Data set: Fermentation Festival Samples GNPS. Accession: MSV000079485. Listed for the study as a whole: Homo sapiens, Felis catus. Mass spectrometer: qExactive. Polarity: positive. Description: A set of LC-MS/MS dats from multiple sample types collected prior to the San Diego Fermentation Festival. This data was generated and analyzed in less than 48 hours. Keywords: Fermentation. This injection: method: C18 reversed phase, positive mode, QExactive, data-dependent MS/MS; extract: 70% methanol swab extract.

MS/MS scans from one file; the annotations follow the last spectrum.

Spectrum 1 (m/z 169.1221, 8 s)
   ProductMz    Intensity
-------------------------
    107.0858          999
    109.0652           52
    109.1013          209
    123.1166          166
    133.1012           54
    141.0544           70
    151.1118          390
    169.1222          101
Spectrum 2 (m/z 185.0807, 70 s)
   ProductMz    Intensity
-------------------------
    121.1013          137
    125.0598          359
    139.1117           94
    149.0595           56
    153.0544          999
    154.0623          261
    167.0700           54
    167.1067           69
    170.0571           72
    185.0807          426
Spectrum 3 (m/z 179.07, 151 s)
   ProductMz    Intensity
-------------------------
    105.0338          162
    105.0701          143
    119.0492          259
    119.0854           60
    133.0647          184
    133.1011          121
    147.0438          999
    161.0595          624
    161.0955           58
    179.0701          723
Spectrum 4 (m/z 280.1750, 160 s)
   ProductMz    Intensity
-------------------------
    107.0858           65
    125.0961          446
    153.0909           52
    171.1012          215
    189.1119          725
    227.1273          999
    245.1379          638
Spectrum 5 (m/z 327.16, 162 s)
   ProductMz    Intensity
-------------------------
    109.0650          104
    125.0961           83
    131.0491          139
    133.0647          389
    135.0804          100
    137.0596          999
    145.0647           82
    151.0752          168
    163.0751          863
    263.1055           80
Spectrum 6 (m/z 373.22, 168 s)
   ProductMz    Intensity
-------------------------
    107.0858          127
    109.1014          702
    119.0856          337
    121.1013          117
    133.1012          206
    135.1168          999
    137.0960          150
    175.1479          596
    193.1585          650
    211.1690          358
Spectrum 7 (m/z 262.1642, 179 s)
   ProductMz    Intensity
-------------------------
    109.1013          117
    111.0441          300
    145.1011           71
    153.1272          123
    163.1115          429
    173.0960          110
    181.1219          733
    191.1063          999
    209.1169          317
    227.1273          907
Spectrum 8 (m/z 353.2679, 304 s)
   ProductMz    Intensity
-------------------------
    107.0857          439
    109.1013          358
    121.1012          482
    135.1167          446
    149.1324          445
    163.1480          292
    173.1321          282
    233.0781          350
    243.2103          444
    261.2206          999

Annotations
1 (169.1221): C10H16O2, [M+H]+: Geranic acid or an isomer (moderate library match). CC(C)=CCCC(C)=CC(=O)O. Compound class: Lipids and lipid-like molecules > Prenol lipids.
Peak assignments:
169.1222 C10H17O2+ (precursor)
151.1118 C10H15O+ (loss of H2O)
133.1012 C10H13+ (loss of 2 H2O)
123.1166 C9H15+ (loss of CH2O2)
109.1013 C8H13+ (loss of C2H4O2)
109.0652 C7H9O+ (loss of C3H8O)
107.0858 C8H11+ (loss of C2H6O2)
2 (185.0807): Tentative: 3,4,5-Trimethoxyphenol (C9H12O4, [M+H]+), COc1cc(O)cc(OC)c1OC, or a close isomer. Compound class: Phenols.
Peak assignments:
185.0807 C9H13O4+ (precursor)
154.0623 C8H10O3+•
153.0544 C8H9O3+ (loss of CH4O)
125.0598 C7H9O2+ (loss of C2H4O2)
3 (179.0700): Tentative: Coniferyl aldehyde (C10H10O3, [M+H]+), COc1cc(C=CC=O)ccc1O, or a close isomer. Class: Benzenoids > Phenols.
Peak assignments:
179.0701 C10H11O3+ (precursor)
161.0595 C10H9O2+ (loss of H2O)
147.0438 C9H7O2+ (loss of CH4O)
133.0647 C9H9O+ (loss of CH2O2)
119.0492 C8H7O+ (loss of C2H4O2)
105.0701 C8H9+ (loss of C2H2O3)
4 (280.1750): [M+NH4]+ of C12H22O6. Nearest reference: MG 9:1;O2; the fit is partial. The places of the oxygens and of any double bond are not determined. Class: monoacylglycerol.
Peak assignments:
245.1379 C12H21O5+ (loss of H2O + NH3)
227.1273 C12H19O4+ (loss of 2 H2O + NH3)
171.1012 C9H15O3+
153.0909 C9H13O2+
125.0961 C8H13O+
107.0858 C8H11+
5 (327.1600): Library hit: Secoisolariciresinol; C20H26O6; [M+H-2H2O]+; COc1cc(CC(CO)C(CO)Cc2ccc(O)c(OC)c2)ccc1O. Class: Lignans, neolignans and related compounds > Dibenzylbutane lignans.
Peak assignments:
263.1055 C18H15O2+ (loss of C2H8O2)
163.0751 C10H11O2+
151.0752 C9H11O2+
145.0647 C10H9O+
137.0596 C8H9O2+
135.0804 C9H11O+
133.0647 C9H9O+
131.0491 C9H7O+
109.0650 C7H9O+
6 (373.2200): Level 2: 3,5,5-Trimethyl-4-[3-(beta-D-glucopyranosyloxy)butyl]-2-cyclohexene-1-one | C19H32O7 | [M+H]+ | CC1=CC(=O)CC(C)(C)C1CCC(C)OC1OC(CO)C(O)C(O)C1O Ambiguous: CC1=C(CCC(C)OC2OC(CO)C(O)C(O)C2O)C(C)(C)CC(=O)C1 fits too. (Fatty Acyls).
Peak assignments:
211.1690 C13H23O2+
193.1585 C13H21O+
175.1479 C13H19+
137.0960 C9H13O+
135.1168 C10H15+
133.1012 C10H13+
119.0856 C9H11+
109.1014 C8H13+
107.0858 C8H11+
7 (262.1642): Tentative: 4-Oxododecanedioic acid (C12H20O5, [M+NH4]+), O=C(O)CCCCCCCC(=O)CCC(=O)O, or a close isomer. (Keto acids and derivatives).
Peak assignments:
227.1273 C12H19O4+ (loss of H2O + NH3)
209.1169 C12H17O3+ (loss of 2 H2O + NH3)
191.1063 C12H15O2+ (loss of H9NO3)
181.1219 C11H17O2+ (loss of CH7NO3)
173.0960 C12H13O+ (loss of H11NO4)
163.1115 C11H15O+ (loss of CH9NO4)
153.1272 C10H17O+
145.1011 C11H13+
111.0441 C6H7O2+
109.1013 C8H13+
8 (353.2679): Lipid MG 18:3 (C21H36O4, [M+H]+), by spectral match. Belongs to monoacylglycerol.
Peak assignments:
261.2206 C18H29O+ (loss of C3H8O3)
243.2103 C18H27+
173.1321 C13H17+
163.1480 C12H19+
149.1324 C11H17+
135.1167 C10H15+
109.1013 C8H13+
107.0857 C8H11+
